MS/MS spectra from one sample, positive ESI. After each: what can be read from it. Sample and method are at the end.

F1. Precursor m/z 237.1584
peak 92.049 I=172 <C6H6N+> | peak 100.111 I=822 <C6H14N+> | peak 101.115 I=44 | peak 120.044 I=1000 | peak 121.047 I=47 |
peak 164.070 I=376 <C9H10NO2+ (C4H11N lost)>
Call: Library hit: Procaine; C13H20N2O2; [M+H]+; c1(N)ccc(C(=O)OCCN(CC)CC)cc1. RT 411 s.

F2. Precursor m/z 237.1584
peak 92.049 I=158 <C6H6N+> | peak 100.112 I=866 <C6H14N+> | peak 120.044 I=1000 | peak 121.048 I=56 | peak 164.070 I=407 <C9H10NO2+ (C4H11N lost)>
Call: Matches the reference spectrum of Procaine. Formula C13H20N2O2, ion [M+H]+, structure CCN(CC)CCOC(=O)c1ccc(N)cc1. RT 411 s.

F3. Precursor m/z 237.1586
peak 92.050 I=194 <C6H6N+> | peak 100.112 I=715 <C6H14N+> | peak 120.044 I=1000 | peak 121.048 I=48 | peak 164.070 I=383 <C9H10NO2+ (C4H11N lost)>
Call: [M+H]+ of Procaine (C13H20N2O2); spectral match. CCN(CC)CCOC(=O)c1ccc(N)cc1. RT 392 s.

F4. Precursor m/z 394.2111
peak 100.112 I=739 <C6H14N+> | peak 101.116 I=53 | peak 120.044 I=113 | peak 132.044 I=551 <C8H6NO+> | peak 277.096 I=1000 <C17H13N2O2+> |
peak 278.099 I=141 | peak 321.122 I=46 <C19H17N2O3+ (C4H11N lost)> | peak 394.212 I=64 <precursor>
Call: C23H28N3O3+; most likely C23H27N3O3 as [M+H]+. No structure assigned. Likely class: Benzene and substituted derivatives. RT 392 s.
Candidates for C23H27N3O3 [M+H]+, with the chance of each: 0.12 CCN(CC)CCOC(=O)c1ccc(NCC(=O)c2c[nH]c3ccccc23)cc1; 0.04 CCN(CC)CCOC(=O)c1ccc(NC(=O)Cc2c[nH]c3ccccc23)cc1; 0.03 CCN(CC)CCOC(=O)c1ccc(NCc2cc(-c3ccccc3)no2)cc1 (in silico); 0.81 none of these

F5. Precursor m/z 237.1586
peak 92.049 I=180 <C6H6N+> | peak 100.112 I=719 <C6H14N+> | peak 120.044 I=1000 | peak 121.048 I=53 | peak 164.070 I=349 <C9H10NO2+ (C4H11N lost)>
Call: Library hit: Procaine; C13H20N2O2; [M+H]+; CCN(CC)CCOC(=O)c1ccc(N)cc1. RT 394 s.

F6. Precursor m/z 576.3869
peak 70.065 I=13 <C4H8N+> | peak 85.028 I=38 <C4H5O2+> | peak 100.111 I=21 <C6H14N+> | peak 107.084 I=15 <C8H11+> | peak 109.100 I=26 <C8H13+> |
peak 114.091 I=51 <C6H12NO+> | peak 120.044 I=12 | peak 121.101 I=16 <C9H13+> | peak 124.111 I=16 <C8H14N+> | peak 126.128 I=23 <C8H16N+> |
peak 127.039 I=12 <C6H7O3+> | peak 133.101 I=35 <C10H13+> | peak 145.050 I=13 <C6H9O4+> | peak 145.101 I=17 <C11H13+> | peak 147.116 I=36 <C11H15+> |
peak 157.100 I=101 <C12H13+> | peak 159.117 I=21 | peak 253.194 I=202 <C19H25+> | peak 254.197 I=19 | peak 558.376 I=58 <C33H52NO6+ (H2O lost)> |
peak 559.380 I=18 | peak 576.388 I=1000 <precursor>
Call: Best ion formula, uncertain: C33H54NO7+. RT 407 s.

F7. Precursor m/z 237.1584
peak 92.049 I=147 <C6H6N+> | peak 100.112 I=691 <C6H14N+> | peak 120.044 I=1000 | peak 121.047 I=63 | peak 164.070 I=348 <C9H10NO2+ (C4H11N lost)> |
peak 182.085 I=43
Call: Putatively Procaine (C13H20N2O2, [M+H]+): CCN(CC)CCOC(=O)c1ccc(N)cc1. RT 410 s.

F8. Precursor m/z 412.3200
peak 98.096 I=113 <C6H12N+> | peak 100.111 I=47 <C6H14N+> | peak 120.043 I=25 | peak 126.126 I=6 <C8H16N+> | peak 130.064 I=31 <C9H8N+> |
peak 133.100 I=11 <C10H13+> | peak 160.075 I=5 <C10H10NO+> | peak 161.097 I=6 | peak 164.071 I=7 | peak 195.094 I=8 |
peak 206.080 I=7 | peak 231.090 I=9 | peak 232.095 I=10 | peak 277.096 I=7 | peak 355.132 I=10 |
peak 398.149 I=10 | peak 412.319 I=1000 <precursor>
Call: The ion is C27H42NO2+. RT 406 s.

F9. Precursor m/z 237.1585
peak 92.049 I=230 <C6H6N+> | peak 100.112 I=764 <C6H14N+> | peak 120.044 I=1000 | peak 121.047 I=66 | peak 164.070 I=356 <C9H10NO2+ (C4H11N lost)>
Call: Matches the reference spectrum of Procaine. Formula C13H20N2O2, ion [M+H]+, structure CCN(CC)CCOC(=O)c1ccc(N)cc1. RT 412 s.

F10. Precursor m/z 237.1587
peak 92.049 I=167 <C6H6N+> | peak 100.112 I=849 <C6H14N+> | peak 120.044 I=1000 | peak 121.047 I=53 | peak 164.070 I=367 <C9H10NO2+ (C4H11N lost)>
Call: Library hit: Procaine; C13H20N2O2; [M+H]+; C(COC(=O)c1ccc(N)cc1)N(CC)CC. RT 391 s.

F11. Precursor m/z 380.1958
peak 72.081 I=52 <C4H10N+> | peak 100.112 I=1000 <C6H14N+> | peak 101.116 I=40 | peak 120.044 I=103 | peak 130.064 I=47 <C9H8N+> |
peak 164.069 I=52 <C9H10NO2+> | peak 207.092 I=44 <C14H11N2+> | peak 235.087 I=184 <C15H11N2O+> | peak 263.080 I=527 <C16H11N2O2+> | peak 264.084 I=82 |
peak 307.110 I=82 | peak 380.198 I=99 <precursor>
Call: C22H26N3O3+; most likely C22H25N3O3 as [M+H]+. No structure assigned. RT 393 s.
Candidates for C22H25N3O3 [M+H]+, with the chance of each: 0.11 CCN(CC)CCOC(=O)c1ccc(NC(=O)c2cc3ccccc3[nH]2)cc1 (in silico); 0.89 none of these

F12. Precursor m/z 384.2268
peak 100.112 I=646 <C6H14N+> | peak 120.044 I=208 | peak 130.066 I=87 | peak 132.044 I=378 <C8H6NO+> | peak 164.072 I=47 |
peak 267.112 I=1000 <C16H15N2O2+> | peak 268.114 I=95 | peak 311.138 I=50 <C18H19N2O3+ (C4H11N lost)> | peak 384.226 I=71 <precursor>
Call: C22H30N3O3+; most likely C22H29N3O3 as [M+H]+. No structure assigned. RT 403 s.

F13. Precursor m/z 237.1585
peak 92.049 I=176 <C6H6N+> | peak 100.112 I=647 <C6H14N+> | peak 120.044 I=1000 | peak 121.047 I=45 | peak 164.070 I=306 <C9H10NO2+ (C4H11N lost)>
Call: Level 2: Procaine | C13H20N2O2 | [M+H]+ | CCN(CC)CCOC(=O)c1ccc(N)cc1. RT 390 s.

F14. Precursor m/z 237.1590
peak 92.049 I=150 <C6H6N+> | peak 100.112 I=742 <C6H14N+> | peak 120.044 I=1000 | peak 121.047 I=49 | peak 164.070 I=386 <C9H10NO2+ (C4H11N lost)>
Call: C13H20N2O2, seen as [M+H]+. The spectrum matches Procaine, CCN(CC)CCOC(=O)c1ccc(N)cc1 (MSI level 2). RT 413 s.

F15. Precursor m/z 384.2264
peak 100.112 I=503 <C6H14N+> | peak 120.044 I=110 | peak 130.065 I=56 <C9H8N+> | peak 132.044 I=345 <C8H6NO+> | peak 148.075 I=56 <C9H10NO+> |
peak 267.111 I=1000 <C16H15N2O2+> | peak 268.115 I=146 | peak 311.137 I=65 <C18H19N2O3+ (C4H11N lost)> | peak 384.226 I=88 <precursor>
Call: C22H30N3O3+; most likely C22H29N3O3 as [M+H]+. No structure assigned. RT 402 s.

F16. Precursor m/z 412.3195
peak 98.096 I=213 <C6H12N+> | peak 100.112 I=275 <C6H14N+> | peak 120.044 I=131 | peak 130.064 I=49 <C9H8N+> | peak 157.101 I=48 <C12H13+> |
peak 164.070 I=23 <C9H10NO2+> | peak 233.078 I=24 | peak 355.133 I=23 | peak 396.328 I=28 | peak 398.151 I=24 |
peak 412.319 I=1000 <precursor>
Call: The ion is C27H42NO2+. RT 407 s.

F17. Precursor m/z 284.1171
peak 100.112 I=15 | peak 113.016 I=20 | peak 115.054 I=95 <C9H7+> | peak 116.056 I=13 | peak 117.055 I=15 |
peak 120.044 I=21 | peak 140.049 I=214 <C10H6N+> | peak 141.053 I=23 | peak 145.995 I=12 | peak 154.065 I=13 |
peak 164.073 I=10 | peak 167.059 I=98 <C11H7N2+> | peak 168.066 I=31 | peak 185.070 I=53 | peak 255.086 I=13 |
peak 256.098 I=23 | peak 257.104 I=16 <C18H13N2+ (HCN lost)> | peak 282.101 I=14 | peak 284.117 I=1000 <precursor>
Call: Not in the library, but it fragments like 1-(Quinolin-8-yl)-9H-pyrido[3,4-b]indole (c1cnc2c(-c3nccc4c3[nH]c3ccccc34)cccc2c1) offset by -12.0000 = -C. Ion C19H14N3+, neutral C19H13N3. The formula is firmer than the structure. RT 399 s.

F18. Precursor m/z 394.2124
peak 100.112 I=966 <C6H14N+> | peak 120.044 I=255 | peak 130.065 I=71 <C9H8N+> | peak 132.044 I=554 <C8H6NO+> | peak 133.046 I=52 |
peak 277.096 I=1000 <C17H13N2O2+> | peak 278.099 I=72 | peak 321.123 I=43 <C19H17N2O3+ (C4H11N lost)> | peak 394.210 I=80 <precursor>
Call: C23H28N3O3+; most likely C23H27N3O3 as [M+H]+. No structure assigned. RT 393 s.
Candidates for C23H27N3O3 [M+H]+, with the chance of each: 0.12 CCN(CC)CCOC(=O)c1ccc(NCC(=O)c2c[nH]c3ccccc23)cc1; 0.04 CCN(CC)CCOC(=O)c1ccc(NC(=O)Cc2c[nH]c3ccccc23)cc1; 0.03 CCN(CC)CCOC(=O)c1ccc(NCc2cc(-c3ccccc3)no2)cc1 (in silico); 0.81 none of these

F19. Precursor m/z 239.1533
peak 154.064 I=141 <C11H8N+ (C5H11N lost)> | peak 155.071 I=68 | peak 181.075 I=216 <C12H9N2+ (C4H10 lost)> | peak 182.083 I=470 | peak 183.086 I=43 |
peak 195.091 I=39 <C13H11N2+ (C3H8 lost)> | peak 239.153 I=1000 <precursor>
Call: The ion is C16H19N2+. RT 406 s.

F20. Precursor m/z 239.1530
peak 154.064 I=134 <C11H8N+ (C5H11N lost)> | peak 155.071 I=55 | peak 181.075 I=202 <C12H9N2+ (C4H10 lost)> | peak 182.083 I=456 | peak 183.087 I=44 |
peak 195.090 I=35 <C13H11N2+ (C3H8 lost)> | peak 239.153 I=1000 <precursor>
Call: The ion is C16H19N2+. RT 405 s.

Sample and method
Mass spectrometer: ESI-qQTOF Impact II
Sample metadata: medium: A1 medium; run type: medium control
Data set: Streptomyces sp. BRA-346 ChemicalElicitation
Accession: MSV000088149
